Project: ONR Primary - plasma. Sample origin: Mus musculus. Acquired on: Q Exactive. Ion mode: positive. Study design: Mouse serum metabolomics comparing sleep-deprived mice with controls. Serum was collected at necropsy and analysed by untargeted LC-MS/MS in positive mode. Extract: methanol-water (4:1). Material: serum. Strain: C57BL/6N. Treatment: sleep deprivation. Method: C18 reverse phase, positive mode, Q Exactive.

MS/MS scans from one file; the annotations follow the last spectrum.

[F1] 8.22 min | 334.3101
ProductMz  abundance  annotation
55.0547    83         C4H7+
57.0703    59         C4H9+
67.0545    508        C5H7+
69.0702    169        C5H9+
79.0543    83         C6H7+
81.0700    927        C6H9+
83.0856    182        C6H11+
93.0699    185        C7H9+
95.0855    1000       C7H11+
97.1012    134        C7H13+
100.0758   56         C5H10NO+
105.0697   64         C8H9+
107.0855   193        C8H11+
109.1012   691        C8H13+
114.0913   62         C6H12NO+
119.0856   82         C9H11+
121.1011   296        C9H13+
123.1167   431        C9H15+
131.0854   74         C10H11+
133.1012   103        C10H13+
135.1167   265        C10H15+
137.1324   190        C10H17+
145.1008   67         C11H13+
147.1167   88         C11H15+
149.1325   198        C11H17+
151.1479   79         C11H19+
159.1166   81         C12H15+
161.1324   65         C12H17+
163.1480   114        C12H19+
173.1325   78         C13H17+
177.1636   59         C13H21+
289.2882   64         C21H37+ (loss of CH3NO)
299.2735   120        C22H35+ (loss of H2O + NH3)
317.2836   786        C22H37O+ (loss of NH3)
318.2866   70
334.3100   460        C22H40NO+ (precursor)
[F2] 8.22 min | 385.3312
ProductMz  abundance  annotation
55.0547    191        C4H7+
57.0340    144        C3H5O+
57.0704    791        C4H9+
67.0545    315        C5H7+
69.0338    193
69.0702    386        C5H9+
71.0494    87         C4H7O+
71.0858    643        C5H11+
81.0701    700        C6H9+
83.0491    197        C5H7O+
83.0857    500        C6H11+
85.1013    482        C6H13+
93.0700    142        C7H9+
95.0856    1000       C7H11+
97.0648    106        C6H9O+
97.1012    430        C7H13+
107.0855   148        C8H11+
109.1011   623        C8H13+
111.0802   87         C7H11O+
111.1167   136        C8H15+
121.1010   269        C9H13+
123.1168   296        C9H15+
125.0959   120        C8H13O+
129.0545   333        C6H9O3+
135.1168   353        C10H15+
137.1322   160        C10H17+
149.1328   174        C11H17+
153.1273   99
163.1483   107        C12H19+
165.1637   78         C12H21+
239.2369   126
303.3039   81         C22H39+ (loss of CH6O4)
321.3156   111        C22H41O+ (loss of CH2O2 + H2O)
331.2984   84
349.3104   290        C23H41O2+ (loss of 2 H2O)
385.3338   398        C23H45O4+ (precursor)
[F3] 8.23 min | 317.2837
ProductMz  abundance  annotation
55.0547    45         C4H7+
57.0339    23         C3H5O+
57.0703    91         C4H9+
67.0546    179        C5H7+
69.0701    117        C5H9+
71.0858    73         C5H11+
79.0543    145        C6H7+
81.0700    347        C6H9+
83.0492    25         C5H7O+
83.0856    131        C6H11+
85.1012    26         C6H13+
91.0544    22         C7H7+
93.0699    267        C7H9+
95.0855    332        C7H11+
97.1012    47         C7H13+
105.0698   44         C8H9+
107.0854   249        C8H11+
109.1012   129        C8H13+
111.0438   25
119.0853   45         C9H11+
121.1011   372        C9H13+
123.1167   30         C9H15+
131.0855   27         C10H11+
133.1012   38         C10H13+
135.1167   333        C10H15+
145.1010   90         C11H13+
147.1172   31         C11H15+
149.1324   219        C11H17+
159.1172   39         C12H15+
163.1486   136        C12H19+
173.1318   27         C13H17+
177.1636   37         C13H21+
253.8613   39
295.0898   23
299.2756   56
317.2836   1000       C22H37O+ (precursor)
[F4] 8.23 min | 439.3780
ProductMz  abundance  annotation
57.0704    395        C4H9+
67.0545    476        C5H7+
69.0702    447        C5H9+
71.0856    194        C5H11+
79.0542    113        C6H7+
81.0700    1000       C6H9+
83.0856    729        C6H11+
93.0702    341        C7H9+
95.0854    929        C7H11+
97.0649    101        C6H9O+
97.1012    541        C7H13+
107.0855   308        C8H11+
109.1013   666        C8H13+
111.1167   262        C8H15+
119.0856   243        C9H11+
121.1011   839        C9H13+
123.1168   365        C9H15+
133.1011   218        C10H13+
135.1165   382        C10H15+
143.0316   184
147.1170   188        C11H15+
149.1327   196        C11H17+
161.1329   180        C12H17+
175.0066   111
176.9859   172
191.0009   203
333.1733   238
334.1758   183
357.3507   180        C26H45+ (loss of CH6O4)
385.3462   180        C27H45O+ (loss of 3 H2O)
397.2564   112
398.2569   216
399.2687   356
403.3572   786        C27H47O2+ (loss of 2 H2O)
404.3554   219
439.3731   309        C27H51O4+ (precursor)
[F5] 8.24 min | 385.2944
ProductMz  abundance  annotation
55.0547    182        C4H7+
57.0340    258        C3H5O+
57.0704    1000       C4H9+
67.0546    274        C5H7+
69.0338    238        C4H5O+
69.0702    254        C5H9+
71.0495    121        C4H7O+
71.0858    915        C5H11+
73.0287    120        C3H5O2+
81.0338    76         C5H5O+
81.0700    582        C6H9+
83.0493    237        C5H7O+
83.0856    487        C6H11+
85.0286    56         C4H5O2+
85.1012    601        C6H13+
95.0855    919        C7H11+
97.1012    297        C7H13+
109.1012   538        C8H13+
111.0438   98         C6H7O2+
111.1168   86         C8H15+
123.1168   254        C9H15+
125.1323   56         C9H17+
129.0545   627        C6H9O3+
137.1324   131        C10H17+
151.1484   56         C11H19+
221.2266   53         C16H29+
239.2369   420        C16H31O+
385.2941   123        C22H41O5+ (precursor)
[F6] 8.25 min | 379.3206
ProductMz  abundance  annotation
55.0547    272
57.0703    277
67.0546    556        C5H7+
69.0702    580
71.0858    196
79.0544    279        C6H7+
81.0700    933        C6H9+
83.0856    577        C6H11+
85.1014    115        C6H13+
91.0543    144        C7H7+
93.0699    715        C7H9+
95.0855    921        C7H11+
97.0648    202        C6H9O+
97.1012    586        C7H13+
105.0699   136        C8H9+
107.0855   484        C8H11+
109.1012   538        C8H13+
111.0805   99         C7H11O+
111.1168   220        C8H15+
119.0856   176        C9H11+
121.1011   1000       C9H13+
123.1167   257        C9H15+
133.1011   259        C10H13+
135.1166   659        C10H15+
137.0959   81         C9H13O+
137.1323   109        C10H17+
147.1167   198        C11H15+
149.1324   258        C11H17+
161.1325   154        C12H17+
163.1481   137        C12H19+
175.1483   125        C13H19+
315.3035   108
333.3158   99
339.2720   176
343.2999   179        C24H39O+ (loss of 2 H2O)
361.3100   420        C24H41O2+ (loss of H2O)
[F7] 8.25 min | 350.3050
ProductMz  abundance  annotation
55.0548    45         C4H7+
57.0704    169        C4H9+
67.0546    121        C5H7+
69.0702    112        C5H9+
71.0858    55         C5H11+
81.0700    224        C6H9+
83.0856    87         C6H11+
93.0698    108        C7H9+
95.0491    138        C6H7O+
95.0855    269        C7H11+
97.1012    72         C7H13+
105.0693   42         C8H9+
107.0855   92         C8H11+
109.1012   156        C8H13+
119.0854   47         C9H11+
121.1011   107        C9H13+
123.1168   68         C9H15+
133.1011   53         C10H13+
135.1167   86         C10H15+
149.1324   47         C11H17+
161.1321   52         C12H17+
179.1429   129        C12H19O+
249.1849   100        C16H25O2+
281.2471   106        C18H33O2+ (loss of C4H7N)
333.2785   1000       C22H37O2+ (loss of NH3)
334.2818   100
350.3056   196        C22H40NO2+ (precursor)
[F8] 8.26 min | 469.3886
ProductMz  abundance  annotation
55.0547    234        C4H7+
57.0703    461        C4H9+
67.0546    305        C5H7+
69.0702    468        C5H9+
71.0858    324        C5H11+
81.0700    664        C6H9+
83.0856    606        C6H11+
85.0285    766        C4H5O2+
85.1013    183        C6H13+
93.0700    258        C7H9+
95.0855    701        C7H11+
97.1012    510        C7H13+
103.0390   123        C4H7O3+
107.0855   305        C8H11+
109.1012   443        C8H13+
111.0803   152        C7H11O+
111.1168   246        C8H15+
119.0855   260        C9H11+
121.1011   325        C9H13+
123.1168   290        C9H15+
125.0961   133        C8H13O+
133.1012   270        C10H13+
135.1168   307        C10H15+
137.1325   171        C10H17+
145.1014   145        C11H13+
147.1168   221        C11H15+
149.1327   220        C11H17+
153.1271   126        C10H17O+
161.1327   165        C12H17+
163.1483   157        C12H19+
175.1474   152        C13H19+
291.2307   160
397.3474   156        C28H45O+ (loss of H8O4)
415.3568   1000       C28H47O2+ (loss of 3 H2O)
416.3600   135
433.3671   447        C28H49O3+ (loss of 2 H2O)
[F9] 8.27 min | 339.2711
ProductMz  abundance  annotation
55.0547    43         C4H7+
57.0703    102        C4H9+
67.0546    75         C5H7+
69.0702    138        C5H9+
71.0858    87         C5H11+
75.0263    28         C3H7S+
77.0056    40         C2H5OS+
79.0543    27         C6H7+
81.0700    166        C6H9+
83.0857    149        C6H11+
85.1012    53         C6H13+
93.0366    32         C3H9OS+
93.0699    61         C7H9+
95.0855    221        C7H11+
97.0646    20         C6H9O+
97.1012    157        C7H13+
107.0854   54         C8H11+
109.1012   141        C8H13+
111.1167   67         C8H15+
121.1013   83         C9H13+
123.1166   79         C9H15+
125.0957   17         C8H13O+
125.1322   16         C9H17+
135.1167   83         C10H15+
137.1320   41         C10H17+
149.1326   69         C11H17+
151.1478   18         C11H19+
163.1485   49         C12H19+
165.1636   23         C12H21+
177.1635   36         C13H21+
205.1948   20         C15H25+
289.2879   51         C21H37+ (loss of H2OS)
297.2970   30
298.3095   114
325.1808   61
339.2715   1000       C21H39OS+ (precursor)
[F10] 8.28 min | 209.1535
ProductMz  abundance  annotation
55.0547    83         C4H7+
67.0545    432        C5H7+
69.0701    94         C5H9+
79.0544    189        C6H7+
81.0700    1000       C6H9+
83.0493    51         C5H7O+
83.0856    125        C6H11+
84.9598    250
91.0542    115        C7H7+
93.0698    349        C7H9+
95.0855    920        C7H11+
97.0648    142        C6H9O+
105.0698   76         C8H9+
107.0854   482        C8H11+
109.0647   63         C7H9O+
109.1011   178        C8H13+
111.0804   75         C7H11O+ (loss of C6H10O)
117.0698   61
117.9594   97
119.0854   48         C9H11+ (loss of C4H10O2)
121.1011   140        C9H13+ (loss of C4H8O2)
125.9861   47
131.0854   311        C10H11+ (loss of C3H10O2)
133.1011   81         C10H13+ (loss of C3H8O2)
135.0803   57         C9H11O+ (loss of C4H10O)
143.9965   45
145.1009   76         C11H13+ (loss of C2H8O2)
147.1167   150        C11H15+ (loss of C2H6O2)
149.0961   49         C10H13O+ (loss of C3H8O)
149.1324   286        C11H17+ (loss of C2H4O2)
163.1480   146        C12H19+ (loss of CH2O2)
173.1324   720        C13H17+ (loss of 2 H2O)
174.1357   126
191.1428   349        C13H19O+ (loss of H2O)
192.1463   64
209.1537   434        C13H21O2+ (precursor)
[F11] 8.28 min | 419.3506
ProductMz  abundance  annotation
55.0547    199        C4H7+
57.0703    247        C4H9+
67.0545    431        C5H7+
69.0702    517        C5H9+
71.0858    191        C5H11+
79.0544    120        C6H7+
81.0700    858        C6H9+
83.0856    586        C6H11+
85.1012    93         C6H13+
93.0699    256        C7H9+
95.0855    1000       C7H11+
97.0648    211        C6H9O+
97.1011    518        C7H13+
105.0699   102        C8H9+
107.0855   198        C8H11+
109.1012   588        C8H13+
111.1167   194        C8H15+
113.0597   107        C6H9O2+
119.0856   127        C9H11+
121.1011   409        C9H13+
123.1168   356        C9H15+
125.0597   254        C7H9O2+
133.1011   144        C10H13+
135.1166   319        C10H15+
137.1325   120        C10H17+
147.1166   118        C11H15+
149.1325   173        C11H17+
161.1328   97         C12H17+
163.1481   83         C12H19+
329.3199   91         C24H41+ (loss of C3H6O3)
347.3315   208        C24H43O+ (loss of C3H4O2)
348.3337   79
391.3559   83         C26H47O2+ (loss of CO)
401.3360   168
401.3895   79
419.3509   314        C27H47O3+ (precursor)
[F12] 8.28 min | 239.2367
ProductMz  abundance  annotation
55.0547    202        C4H7+
57.0703    1000       C4H9+
67.0545    430        C5H7+
69.0702    450        C5H9+
71.0493    78         C4H7O+
71.0858    728        C5H11+
81.0700    707        C6H9+
83.0856    557        C6H11+
85.0647    68         C5H9O+
85.1012    348        C6H13+
89.0594    96
91.0542    65
93.0699    91         C7H9+
95.0855    901        C7H11+
97.1011    288        C7H13+
100.0756   60
107.0852   84         C8H11+
109.1011   464        C8H13+
114.0912   40
121.0648   72
121.1011   104        C9H13+
123.1169   177        C9H15+
137.1324   81         C10H17+
163.1478   159
181.1584   105        C12H21O+ (loss of C4H10)
198.1851   461
[F13] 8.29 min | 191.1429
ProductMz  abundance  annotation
67.0545    66         C5H7+
79.0544    107        C6H7+
81.0700    187        C6H9+
91.0542    107        C7H7+
93.0699    259        C7H9+ (loss of C6H10O)
95.0855    153        C7H11+ (loss of C6H8O)
97.0648    64         C6H9O+ (loss of C7H10)
105.0699   86         C8H9+ (loss of C5H10O)
105.9629   314
107.0855   284        C8H11+ (loss of C5H8O)
109.0647   59         C7H9O+ (loss of C6H10)
117.0698   56         C9H9+ (loss of C4H10O)
119.0855   59         C9H11+ (loss of C4H8O)
121.1011   78         C9H13+ (loss of C4H6O)
128.0192   52
131.0855   332        C10H11+ (loss of C3H8O)
133.1011   57         C10H13+ (loss of C3H6O)
145.1011   98         C11H13+ (loss of C2H6O)
147.1167   226        C11H15+ (loss of C2H4O)
149.1324   37         C11H17+ (loss of C2H2O)
149.9529   50
163.1482   70         C12H19+ (loss of CO)
173.1325   880        C13H17+ (loss of H2O)
174.1357   62
191.1430   1000       C13H19O+ (precursor)
[F14] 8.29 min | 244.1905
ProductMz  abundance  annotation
55.0547    262        C4H7+
57.0704    121        C4H9+
67.0545    186        C5H7+
69.0702    338        C5H9+
71.0495    48         C4H7O+
71.0859    103        C5H11+
79.0543    74         C6H7+
81.0700    560        C6H9+
83.0856    777        C6H11+
85.0649    90         C5H9O+
93.0699    170        C7H9+
95.0855    328        C7H11+
97.0648    136        C6H9O+
97.1011    734        C7H13+
99.0804    70
107.0854   292        C8H11+
109.1012   85         C8H13+
111.0803   164        C7H11O+
111.1168   105
114.0911   41         C6H12NO+
121.1011   426        C9H13+
123.1167   68         C9H15+
125.0960   82         C8H13O+
133.1010   74
135.1167   77         C10H15+
139.1118   48         C9H15O+
163.1481   1000       C12H19+ (loss of CH7NO3)
164.1509   40
173.1325   52         C13H17+ (loss of H9NO3)
181.1586   759        C12H21O+ (loss of CH5NO2)
182.1620   45
198.1847   77         C12H24NO+ (loss of CH2O2)
209.1535   59         C13H21O2+ (loss of H2O + NH3)
226.1807   53         C13H24NO2+ (loss of H2O)
227.1638   56         C13H23O3+ (loss of NH3)
244.1902   112        C13H26NO3+ (precursor)
[F15] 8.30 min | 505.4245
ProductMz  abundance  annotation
55.0545    182        C4H7+
57.0704    492        C4H9+
67.0546    442        C5H7+
69.0702    430        C5H9+
71.0859    356        C5H11+
73.0283    89         C3H5O2+
81.0700    658        C6H9+
83.0857    310        C6H11+
85.1010    200        C6H13+
87.0438    96         C4H7O2+
89.0597    1000
93.0701    305        C7H9+
95.0855    656        C7H11+
97.0644    93         C6H9O+
97.1011    271        C7H13+
107.0856   329        C8H11+
109.1009   481        C8H13+
111.0799   95         C7H11O+
119.0849   210        C9H11+
121.1009   335        C9H13+
123.1162   221        C9H15+
131.0850   229        C10H11+
133.0861   366
133.1006   236        C10H13+
135.1164   280        C10H15+
137.1322   90         C10H17+
145.1006   81         C11H13+
147.1161   233        C11H15+
149.0956   165        C10H13O+
163.1479   173        C12H19+
177.1118   96
189.1633   89         C14H21+
223.1674   182
251.2006   81         C16H27O2+
469.3999   235
487.4102   176
[F16] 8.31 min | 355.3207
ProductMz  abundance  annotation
55.0547    169        C4H7+
57.0704    253        C4H9+
60.0448    87
67.0546    276        C5H7+
69.0702    454        C5H9+
71.0858    133        C5H11+
73.0471    121
81.0700    671        C6H9+
83.0856    652        C6H11+
85.1013    77         C6H13+
91.0575    180
93.0699    58         C7H9+
95.0855    1000       C7H11+
96.0887    56
97.1012    618        C7H13+
103.0751   56
107.0857   51         C8H11+
109.1012   661        C8H13+
111.1167   281        C8H15+
114.0734   63
121.1012   91         C9H13+
123.1167   330        C9H15+
125.1322   92         C9H17+
135.1166   93         C10H15+
137.1324   163        C10H17+
149.1328   71         C11H17+
151.1481   69         C11H19+
218.8686   87
258.8629   76
280.2615   51
285.0096   144
291.3033   62
301.2877   78
308.8996   123
312.2892   116
319.2998   135        C22H39O+ (loss of 2 H2O)
[F17] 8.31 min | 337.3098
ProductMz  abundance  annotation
55.0548    236        C4H7+
57.0704    281        C4H9+
67.0546    334        C5H7+
69.0702    547        C5H9+
71.0495    63         C4H7O+
71.0858    171        C5H11+
79.0544    48         C6H7+
81.0700    754        C6H9+
83.0856    665        C6H11+
85.0650    56         C5H9O+
85.1012    97         C6H13+
93.0699    97         C7H9+
95.0855    1000       C7H11+
96.0889    47
97.0647    48         C6H9O+
97.1012    575        C7H13+
105.0698   45         C8H9+
107.0855   89         C8H11+
109.1011   600        C8H13+
111.1167   261        C8H15+
121.1011   115        C9H13+
123.1167   325        C9H15+
125.1325   60         C9H17+
133.1012   61         C10H13+
135.1167   125        C10H15+
137.1325   98         C10H17+
149.1325   100        C11H17+
151.1480   65         C11H19+
163.1480   47         C12H19+
296.2939   160
301.2879   73         C22H37+ (loss of 2 H2O)
319.2991   128        C22H39O+ (loss of H2O)
337.3078   65         C22H41O2+ (precursor)
[F18] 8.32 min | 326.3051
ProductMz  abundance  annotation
57.0703    80         C4H9+
71.0858    65         C5H11+
88.0757    579        C4H10NO+
102.0913   54         C5H12NO+
284.2943   1000       C18H38NO+ (loss of C2H2O)
285.2976   375
326.3047   238        C20H40NO2+ (precursor)

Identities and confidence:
F1 (334.3101): Composition C22H40NO+; not identified further.
F2 (385.3312): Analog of FA 22:1; mass difference +46.0055, +CH2O2. So [M+H]+ of C23H44O4. The formula is firmer than the structure.
F3 (317.2837): Composition C22H37O+; not identified further. Estimated probability 1.00.
F4 (439.3780): Likely formula C27H50O4 ([M+H]+, ion C27H51O4+). Estimated probability 0.86.
F5 (385.2944): Composition C22H41O5+; not identified further.
Chance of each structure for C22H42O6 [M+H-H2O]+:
  Span 40, CCCCCCCCCCCCCCCC(=O)OCC(O)C1OCC(O)C1O 30%
  other 70%
F6 (379.3206): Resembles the [M+H]+ spectrum of FA 20:2 (m/z 309.2788); the precursor differs by +C4H6O. Likely C24H42O3, observed as [M+H]+. The formula is firmer than the structure.
F7 (350.3050): Composition C22H40NO2+; not identified further. Estimated probability 1.00.
F8 (469.3886): Formula C28H52O5 ([M+H]+), rings plus double bonds: 3. No structure assigned.
F9 (339.2711): The ion is best explained as C21H39OS+.
F10 (209.1535): Composition C13H21O2+; not identified further.
F11 (419.3506): Likely formula C27H46O3 ([M+H]+, ion C27H47O3+). Likely class: Steroids and steroid derivatives. Estimated probability 0.92.
Chance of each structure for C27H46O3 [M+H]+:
  7alpha,25-dihydroxycholesterol, CC(CCCC(C)(C)O)C1CCC2C3C(O)C=C4CC(O)CCC4(C)C3CCC12C 12%
  cholestan-6-oxo-3,5-diol (LMST01010126), CC(C)CCCC(C)C1CCC2C3CC(=O)C4(O)CC(O)CCC4(C)C3CCC12C 11%
  CC(C)CCCC(C)C1CCC2C3C=CC4(OO)CC(O)CCC4(C)C3CCC12C 5%
  cholest-5-ene-3beta,7alpha,26-triol, CC(CO)CCCC(C)C1CCC2C3C(O)C=C4CC(O)CCC4(C)C3CCC12C 5%
  CC(C)CCCC(C)C1CCC2C3C(O)C=C4CC(O)C(O)CC4(C)C3CCC12C 5%
  other 62%
F12 (239.2367): Composition C16H31O+; not identified further. Likely class: Fatty Acyls. Estimated probability 1.00.
F13 (191.1429): Composition C13H19O+; not identified further. Estimated probability 1.00. Co-elutes with F10, which gives this ion as a fragment: possibly formed in the source.
F14 (244.1905): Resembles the [M+H]+ spectrum of Brassylic acid (O=C(O)CCCCCCCCCCCC(=O)O, m/z 245.1747); the precursor differs by +HN -O. That gives C13H25NO3 ([M+H]+). Probably O replaced by NH (such as acid to amide); the site is not known.
F15 (505.4245): Ion formula probably C32H57O4+.
F16 (355.3207): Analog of FA 22:1; mass difference +15.9949, +O. Formula C22H42O3, [M+H]+. Suggests an extra oxygen (hydroxylated or oxidized form). The formula is firmer than the structure.
F17 (337.3098): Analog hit: FA 22:1 | [M+H]+ | delta -2.0157 | -H2. Likely C22H40O2, observed as [M+H]+. Reads as two fewer hydrogens (one more ring or double bond). Treat the relationship as a lead only.
F18 (326.3051): Composition C20H40NO2+; not identified further.
